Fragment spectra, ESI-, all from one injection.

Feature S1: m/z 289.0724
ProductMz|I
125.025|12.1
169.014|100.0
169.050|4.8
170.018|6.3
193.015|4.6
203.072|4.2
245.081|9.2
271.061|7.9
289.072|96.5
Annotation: C15H13O6-; most likely C15H14O6 as [M-H]-. No structure assigned. (p = 0.99).
Peak formulas, by exact mass: 169.014 C7H5O5-; 169.050 C8H9O4-; 193.015 C9H5O5- loss of C6H8O; 203.072 C12H11O3- loss of C3H2O3; 245.081 C14H13O4- loss of CO2; 271.061 C15H11O5- loss of H2O; 289.072 precursor
Chance of each structure for C15H14O6 [M-H]-: epicatechin, Oc1cc(O)c2c(c1)OC(c1ccc(O)c(O)c1)C(O)C2, p=0.07; 2-(4-hydroxyphenyl)ethyl 3,4,5-trihydroxybenzoate, O=C(OCCc1ccc(O)cc1)c1cc(O)c(O)c(O)c1, p=0.03; other, p=0.90

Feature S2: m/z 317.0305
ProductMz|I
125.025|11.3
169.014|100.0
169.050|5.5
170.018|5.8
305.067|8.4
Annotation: C15H9O8-; most likely C15H10O8 as [M-H]-. No structure assigned. (p = 0.77).
Peak formulas, by exact mass: 169.014 C7H5O5-

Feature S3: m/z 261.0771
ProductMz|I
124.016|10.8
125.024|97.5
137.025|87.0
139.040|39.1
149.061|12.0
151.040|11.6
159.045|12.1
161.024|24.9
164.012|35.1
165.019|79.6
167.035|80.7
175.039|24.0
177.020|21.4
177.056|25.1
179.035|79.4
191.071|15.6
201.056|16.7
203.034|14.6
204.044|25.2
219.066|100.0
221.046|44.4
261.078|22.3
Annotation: The ion is C14H13O5-. (p = 1.00).
Peak formulas, by exact mass: 124.016 C6H4O3-•; 137.025 C7H5O3-; 139.040 C7H7O3-; 149.061 C9H9O2-; 151.040 C8H7O3-; 159.045 C10H7O2-; 161.024 C9H5O3-; 165.019 C8H5O4- loss of C6H8O; 167.035 C8H7O4- loss of C6H6O; 177.020 C9H5O4- loss of C5H8O; 177.056 C10H9O3- loss of C4H4O2; 179.035 C9H7O4- loss of C5H6O; 191.071 C11H11O3- loss of C3H2O2; 201.056 C12H9O3- loss of C2H4O2; 204.044 C11H8O4-•; 219.066 C12H11O4- loss of C2H2O; 221.046 C11H9O5- loss of C3H4; 261.078 precursor

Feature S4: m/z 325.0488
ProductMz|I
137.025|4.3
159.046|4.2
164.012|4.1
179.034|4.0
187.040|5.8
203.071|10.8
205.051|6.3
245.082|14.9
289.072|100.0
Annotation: C15H14ClO6-; most likely C15H14O6 as [M+Cl]-. No structure assigned. (p = 0.98).
Peak formulas, by exact mass: 137.025 C7H5O3-; 159.046 C10H7O2-; 179.034 C9H7O4-; 187.040 C11H7O3-; 203.071 C12H11O3-; 205.051 C11H9O4-; 245.082 C14H13O4- loss of CHClO2; 289.072 C15H13O6- loss of HCl
Chance of each structure for C15H14O6 [M+Cl]-: epicatechin, Oc1cc(O)c2c(c1)OC(c1ccc(O)c(O)c1)C(O)C2, p=0.19; Oc1cc(O)c(CC2OC2c2ccc(O)c(O)c2)c(O)c1, p=0.05; other, p=0.76

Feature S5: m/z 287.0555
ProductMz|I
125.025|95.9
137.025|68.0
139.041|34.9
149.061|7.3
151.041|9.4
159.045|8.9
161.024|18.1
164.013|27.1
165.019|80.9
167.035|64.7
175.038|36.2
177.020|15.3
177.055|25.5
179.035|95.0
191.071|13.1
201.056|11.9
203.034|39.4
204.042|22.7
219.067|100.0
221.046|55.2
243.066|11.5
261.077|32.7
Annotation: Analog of Epigallocatechin (Oc1cc(O)c2c(c1)OC(c1cc(O)c(O)c(O)c1)C(O)C2); mass difference -18.0106, -H2O. Ion formula C15H11O6-. The link is tentative.
Peak formulas, by exact mass: 137.025 C7H5O3-; 139.041 C7H7O3-; 151.041 C8H7O3-; 159.045 C10H7O2-; 161.024 C9H5O3-; 165.019 C8H5O4-; 167.035 C8H7O4-; 177.020 C9H5O4-; 179.035 C9H7O4-; 201.056 C12H9O3- loss of C3H2O3; 203.034 C11H7O4- loss of C4H4O2; 221.046 C11H9O5- loss of C4H2O

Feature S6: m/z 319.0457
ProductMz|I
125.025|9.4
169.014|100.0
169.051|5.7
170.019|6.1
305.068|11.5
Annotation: C15H11O8-; most likely C15H12O8 as [M-H]-. No structure assigned. (p = 0.94).
Peak formulas, by exact mass: 169.014 C7H5O5-

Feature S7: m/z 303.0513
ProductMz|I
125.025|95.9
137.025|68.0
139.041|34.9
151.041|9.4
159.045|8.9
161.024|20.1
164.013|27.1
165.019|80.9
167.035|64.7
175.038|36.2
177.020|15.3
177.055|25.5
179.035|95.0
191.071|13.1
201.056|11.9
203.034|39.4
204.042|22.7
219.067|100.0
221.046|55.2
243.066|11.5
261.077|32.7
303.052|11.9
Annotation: C15H11O7-; most likely C15H12O7 as [M-H]-. No structure assigned. (p = 0.99).
Peak formulas, by exact mass: 137.025 C7H5O3-; 139.041 C7H7O3-; 151.041 C8H7O3-; 159.045 C10H7O2-; 161.024 C9H5O3-; 165.019 C8H5O4-; 167.035 C8H7O4-; 177.020 C9H5O4-; 179.035 C9H7O4-; 201.056 C12H9O3-; 203.034 C11H7O4-; 219.067 C12H11O4- loss of C3O3; 221.046 C11H9O5- loss of C4H2O2; 303.052 precursor
Chance of each structure for C15H12O7 [M-H]-: 5,7-dihydroxy-2-(3,4,5-trihydroxyphenyl)-4H-chromen-3-one, O=C1Cc2c(O)cc(O)cc2OC1c1cc(O)c(O)c(O)c1 (in silico), p=0.16; other, p=0.84

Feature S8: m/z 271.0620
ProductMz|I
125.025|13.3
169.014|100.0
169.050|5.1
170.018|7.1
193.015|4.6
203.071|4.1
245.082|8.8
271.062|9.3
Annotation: The ion is C15H11O5-. (p = 0.94).
Peak formulas, by exact mass: 169.014 C7H5O5-; 193.015 C9H5O5- loss of C6H6; 271.062 precursor

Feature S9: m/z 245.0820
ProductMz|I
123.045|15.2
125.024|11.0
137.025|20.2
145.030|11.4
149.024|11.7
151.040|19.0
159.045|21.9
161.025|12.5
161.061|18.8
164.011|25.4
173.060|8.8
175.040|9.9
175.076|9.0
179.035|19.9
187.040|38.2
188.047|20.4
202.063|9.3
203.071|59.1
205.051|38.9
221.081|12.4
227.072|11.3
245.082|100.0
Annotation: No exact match. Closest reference: epicatechin, Oc1cc(O)c2c(c1)OC(c1ccc(O)c(O)c1)C(O)C2 ([M-H]- 289.0718), shifted by -43.9898 (-CO2). Ion C14H13O4-, neutral C14H14O4. Suggests a carboxyl group missing. Treat the relationship as a lead only.
Peak formulas, by exact mass: 123.045 C7H7O2-; 137.025 C7H5O3-; 145.030 C9H5O2-; 149.024 C8H5O3- loss of C6H8O; 151.040 C8H7O3- loss of C6H6O; 159.045 C10H7O2- loss of C4H6O2; 161.025 C9H5O3- loss of C5H8O; 161.061 C10H9O2- loss of C4H4O2; 173.060 C11H9O2- loss of C3H4O2; 175.040 C10H7O3- loss of C4H6O; 175.076 C11H11O2- loss of C3H2O2; 179.035 C9H7O4- loss of C5H6; 187.040 C11H7O3- loss of C3H6O; 188.047 C11H8O3-•; 202.063 C12H10O3-•; 203.071 C12H11O3- loss of C2H2O; 205.051 C11H9O4- loss of C3H4; 227.072 C14H11O3- loss of H2O; 245.082 precursor

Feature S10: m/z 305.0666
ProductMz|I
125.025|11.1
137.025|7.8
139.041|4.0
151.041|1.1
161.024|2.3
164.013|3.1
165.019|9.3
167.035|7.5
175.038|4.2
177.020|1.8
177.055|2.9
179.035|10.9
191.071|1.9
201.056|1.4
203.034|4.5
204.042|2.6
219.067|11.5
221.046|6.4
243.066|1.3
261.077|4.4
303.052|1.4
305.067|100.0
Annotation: C15H14O7, seen as [M-H]-. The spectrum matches Epigallocatechin, Oc1cc(O)c2c(c1)OC(c1cc(O)c(O)c(O)c1)C(O)C2 (MSI level 2). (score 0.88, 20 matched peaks).
Peak formulas, by exact mass: 137.025 C7H5O3-; 139.041 C7H7O3-; 161.024 C9H5O3-; 165.019 C8H5O4-; 167.035 C8H7O4-; 177.020 C9H5O4-; 179.035 C9H7O4- (*C1Oc2cc(O)cc(O)c2CC1O); 191.071 C11H11O3-; 201.056 C12H9O3-; 203.034 C11H7O4-; 219.067 C12H11O4- loss of C3H2O3; 221.046 C11H9O5- loss of C4H4O2; 243.066 C14H11O4- loss of CH2O3; 261.077 C14H13O5- loss of CO2; 305.067 precursor

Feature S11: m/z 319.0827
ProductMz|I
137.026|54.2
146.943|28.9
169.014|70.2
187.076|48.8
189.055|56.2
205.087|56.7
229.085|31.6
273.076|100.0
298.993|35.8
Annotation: The ion is C16H15O7-. (p = 1.00).
Peak formulas, by exact mass: 169.014 C7H5O5-; 187.076 C12H11O2-; 189.055 C11H9O3-; 205.087 C12H13O3-; 273.076 C15H13O5- loss of CH2O2

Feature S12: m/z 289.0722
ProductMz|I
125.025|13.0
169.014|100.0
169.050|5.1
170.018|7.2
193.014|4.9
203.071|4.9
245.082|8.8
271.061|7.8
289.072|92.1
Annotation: C15H13O6-; most likely C15H14O6 as [M-H]-. No structure assigned. (p = 0.99).
Peak formulas, by exact mass: 169.014 C7H5O5-; 169.050 C8H9O4-; 193.014 C9H5O5- loss of C6H8O; 203.071 C12H11O3- loss of C3H2O3; 245.082 C14H13O4- loss of CO2; 271.061 C15H11O5- loss of H2O; 289.072 precursor
Chance of each structure for C15H14O6 [M-H]-: epicatechin, Oc1cc(O)c2c(c1)OC(c1ccc(O)c(O)c1)C(O)C2, p=0.07; 2-(4-hydroxyphenyl)ethyl 3,4,5-trihydroxybenzoate, O=C(OCCc1ccc(O)cc1)c1cc(O)c(O)c(O)c1, p=0.03; other, p=0.90

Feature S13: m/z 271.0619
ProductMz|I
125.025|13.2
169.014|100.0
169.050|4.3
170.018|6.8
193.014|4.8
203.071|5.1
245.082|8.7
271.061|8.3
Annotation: The ion is C15H11O5-. (p = 0.94).
Peak formulas, by exact mass: 169.014 C7H5O5-; 193.014 C9H5O5- loss of C6H6; 271.061 precursor

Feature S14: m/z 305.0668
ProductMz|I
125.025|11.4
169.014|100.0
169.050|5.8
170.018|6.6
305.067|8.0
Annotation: C15H13O7-; most likely C15H14O7 as [M-H]-. No structure assigned. (p = 0.87).
Peak formulas, by exact mass: 169.014 C7H5O5-; 169.050 C8H9O4-; 305.067 precursor

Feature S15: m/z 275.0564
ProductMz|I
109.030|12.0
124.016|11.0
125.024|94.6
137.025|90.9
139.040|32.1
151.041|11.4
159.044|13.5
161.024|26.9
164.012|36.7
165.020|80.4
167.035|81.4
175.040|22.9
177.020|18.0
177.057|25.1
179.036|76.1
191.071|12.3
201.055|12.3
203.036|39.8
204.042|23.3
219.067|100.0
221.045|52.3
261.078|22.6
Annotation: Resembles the [M-H]- spectrum of Epigallocatechin (Oc1cc(O)c2c(c1)OC(c1cc(O)c(O)c(O)c1)C(O)C2, m/z 305.0667); the precursor differs by -CH2O. So [M-H]- of C14H12O6. The scaffold is a hypothesis.
Peak formulas, by exact mass: 109.030 C6H5O2-; 124.016 C6H4O3-•; 137.025 C7H5O3-; 139.040 C7H7O3-; 151.041 C8H7O3-; 161.024 C9H5O3-; 165.020 C8H5O4-; 167.035 C8H7O4-; 175.040 C10H7O3-; 177.020 C9H5O4- loss of C5H6O2; 177.057 C10H9O3- loss of C4H2O3; 179.036 C9H7O4- loss of C5H4O2; 191.071 C11H11O3- loss of C3O3; 203.036 C11H7O4- loss of C3H4O2; 204.042 C11H8O4-•; 219.067 C12H11O4- loss of C2O2; 221.045 C11H9O5- loss of C3H2O

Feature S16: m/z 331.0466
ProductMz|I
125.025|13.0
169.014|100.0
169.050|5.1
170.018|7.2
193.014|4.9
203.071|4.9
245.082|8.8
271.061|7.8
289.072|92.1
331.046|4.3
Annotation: C16H11O8-; most likely C16H12O8 as [M-H]-. No structure assigned. (p = 0.97).
Peak formulas, by exact mass: 169.014 C7H5O5-; 193.014 C9H5O5-; 331.046 precursor

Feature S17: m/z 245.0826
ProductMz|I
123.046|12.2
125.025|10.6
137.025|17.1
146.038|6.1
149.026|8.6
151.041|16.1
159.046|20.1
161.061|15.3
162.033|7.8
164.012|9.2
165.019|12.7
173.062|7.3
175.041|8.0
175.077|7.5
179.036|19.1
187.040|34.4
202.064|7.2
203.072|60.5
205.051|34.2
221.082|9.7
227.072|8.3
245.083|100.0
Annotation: The ion is C14H13O4-. (p = 1.00).
Peak formulas, by exact mass: 123.046 C7H7O2-; 137.025 C7H5O3-; 146.038 C9H6O2-•; 149.026 C8H5O3- loss of C6H8O; 151.041 C8H7O3- loss of C6H6O; 159.046 C10H7O2- loss of C4H6O2; 161.061 C10H9O2- loss of C4H4O2; 162.033 C9H6O3-•; 165.019 C8H5O4- loss of C6H8; 173.062 C11H9O2- loss of C3H4O2; 175.041 C10H7O3- loss of C4H6O; 175.077 C11H11O2- loss of C3H2O2; 179.036 C9H7O4- loss of C5H6; 187.040 C11H7O3- loss of C3H6O; 202.064 C12H10O3-•; 203.072 C12H11O3- loss of C2H2O; 205.051 C11H9O4- loss of C3H4; 227.072 C14H11O3- loss of H2O; 245.083 precursor

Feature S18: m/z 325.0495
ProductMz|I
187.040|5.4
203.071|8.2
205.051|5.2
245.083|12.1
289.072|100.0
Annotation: C15H14ClO6-; most likely C15H14O6 as [M+Cl]-. No structure assigned. (p = 0.98).
Peak formulas, by exact mass: 187.040 C11H7O3-; 203.071 C12H11O3-; 205.051 C11H9O4-; 245.083 C14H13O4- loss of CHClO2; 289.072 C15H13O6- loss of HCl
Chance of each structure for C15H14O6 [M+Cl]-: epicatechin, Oc1cc(O)c2c(c1)OC(c1ccc(O)c(O)c1)C(O)C2, p=0.19; Oc1cc(O)c(CC2OC2c2ccc(O)c(O)c2)c(O)c1, p=0.05; other, p=0.76

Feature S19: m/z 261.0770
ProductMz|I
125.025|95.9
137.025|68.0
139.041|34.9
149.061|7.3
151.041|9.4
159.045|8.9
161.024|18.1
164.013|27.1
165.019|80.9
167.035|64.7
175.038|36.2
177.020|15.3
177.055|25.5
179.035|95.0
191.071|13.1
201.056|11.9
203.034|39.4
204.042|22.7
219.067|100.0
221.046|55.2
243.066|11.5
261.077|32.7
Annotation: The ion is C14H13O5-. (p = 1.00).
Peak formulas, by exact mass: 137.025 C7H5O3-; 139.041 C7H7O3-; 149.061 C9H9O2-; 151.041 C8H7O3-; 159.045 C10H7O2-; 161.024 C9H5O3-; 165.019 C8H5O4- loss of C6H8O; 167.035 C8H7O4- loss of C6H6O; 177.020 C9H5O4- loss of C5H8O; 179.035 C9H7O4- loss of C5H6O; 191.071 C11H11O3- loss of C3H2O2; 201.056 C12H9O3- loss of C2H4O2; 203.034 C11H7O4- loss of C3H6O; 219.067 C12H11O4- loss of C2H2O; 221.046 C11H9O5- loss of C3H4; 243.066 C14H11O4- loss of H2O; 261.077 precursor

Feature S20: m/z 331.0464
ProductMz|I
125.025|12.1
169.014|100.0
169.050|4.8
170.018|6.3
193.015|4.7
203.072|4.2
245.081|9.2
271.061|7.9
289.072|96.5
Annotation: C16H11O8-; most likely C16H12O8 as [M-H]-. No structure assigned. (p = 0.97).
Peak formulas, by exact mass: 169.014 C7H5O5-; 193.015 C9H5O5-

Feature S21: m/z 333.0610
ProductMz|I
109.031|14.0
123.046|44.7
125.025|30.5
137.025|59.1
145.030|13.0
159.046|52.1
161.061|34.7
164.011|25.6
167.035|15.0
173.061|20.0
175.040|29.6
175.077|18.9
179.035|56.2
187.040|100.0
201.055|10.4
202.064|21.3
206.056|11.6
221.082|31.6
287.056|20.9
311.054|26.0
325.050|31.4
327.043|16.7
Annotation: The ion is C16H13O8-. (p = 0.94).
Peak formulas, by exact mass: 123.046 C7H7O2-; 137.025 C7H5O3-; 145.030 C9H5O2-; 159.046 C10H7O2-; 161.061 C10H9O2-; 167.035 C8H7O4-; 173.061 C11H9O2-; 175.040 C10H7O3-; 179.035 C9H7O4-; 187.040 C11H7O3-; 201.055 C12H9O3-; 202.064 C12H10O3-•; 287.056 C15H11O6- loss of CH2O2

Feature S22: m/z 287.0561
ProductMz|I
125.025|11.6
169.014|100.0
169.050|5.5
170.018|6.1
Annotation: C15H11O6-; most likely C15H12O6 as [M-H]-. No structure assigned. (p = 1.00).
Peak formulas, by exact mass: 169.014 C7H5O5-
Chance of each structure for C15H12O6 [M-H]-: 2-hydroxynaringenin, O=C1CC(O)(c2ccc(O)cc2)Oc2cc(O)cc(O)c21, p=0.06; O=C(C(O)=Cc1ccc(O)cc1)c1c(O)cc(O)cc1O, p=0.05; 2,4,4',6-tetrahydroxydibenzoylmethane, O=C(CC(=O)c1c(O)cc(O)cc1O)c1ccc(O)cc1, p=0.04; other, p=0.85

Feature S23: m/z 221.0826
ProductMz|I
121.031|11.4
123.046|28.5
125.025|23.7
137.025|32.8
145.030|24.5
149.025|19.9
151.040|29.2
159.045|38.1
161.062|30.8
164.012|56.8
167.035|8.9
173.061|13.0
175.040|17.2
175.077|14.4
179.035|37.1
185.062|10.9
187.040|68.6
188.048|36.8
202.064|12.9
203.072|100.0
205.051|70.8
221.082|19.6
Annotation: The ion is C12H13O4-. (p = 1.00).
Peak formulas, by exact mass: 121.031 C7H5O2-; 123.046 C7H7O2- loss of C5H6O2; 137.025 C7H5O3- loss of C5H8O; 145.030 C9H5O2- loss of C3H8O2; 149.025 C8H5O3- loss of C4H8O; 151.040 C8H7O3- loss of C4H6O; 159.045 C10H7O2- loss of C2H6O2; 161.062 C10H9O2- loss of C2H4O2; 167.035 C8H7O4- loss of C4H6; 173.061 C11H9O2- loss of CH4O2; 175.040 C10H7O3- loss of C2H6O; 175.077 C11H11O2- loss of CH2O2; 179.035 C9H7O4- loss of C3H6; 185.062 C12H9O2- loss of 2 H2O; 187.040 C11H7O3- loss of CH6O; 188.048 C11H8O3-•; 202.064 C12H10O3-•; 203.072 C12H11O3- loss of H2O; 205.051 C11H9O4- loss of CH4; 221.082 precursor

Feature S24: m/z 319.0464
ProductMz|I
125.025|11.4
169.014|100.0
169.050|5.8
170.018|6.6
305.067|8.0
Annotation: C15H11O8-; most likely C15H12O8 as [M-H]-. No structure assigned. (p = 0.94).
Peak formulas, by exact mass: 169.014 C7H5O5-

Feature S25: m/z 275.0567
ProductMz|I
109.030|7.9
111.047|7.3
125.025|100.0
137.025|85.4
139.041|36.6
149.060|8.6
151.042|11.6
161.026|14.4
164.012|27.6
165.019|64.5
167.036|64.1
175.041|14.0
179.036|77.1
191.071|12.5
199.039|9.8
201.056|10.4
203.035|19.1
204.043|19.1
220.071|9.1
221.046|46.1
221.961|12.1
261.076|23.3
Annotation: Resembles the [M-H]- spectrum of Epigallocatechin (Oc1cc(O)c2c(c1)OC(c1cc(O)c(O)c(O)c1)C(O)C2, m/z 305.0667); the precursor differs by -CH2O. Ion C14H11O6-, neutral C14H12O6. The formula is firmer than the structure.
Peak formulas, by exact mass: 109.030 C6H5O2-; 137.025 C7H5O3-; 165.019 C8H5O4-; 167.036 C8H7O4-; 175.041 C10H7O3-; 179.036 C9H7O4- loss of C5H4O2; 191.071 C11H11O3- loss of C3O3; 199.039 C12H7O3- loss of C2H4O3; 201.056 C12H9O3- loss of C2H2O3; 203.035 C11H7O4- loss of C3H4O2; 204.043 C11H8O4-•; 221.046 C11H9O5- loss of C3H2O
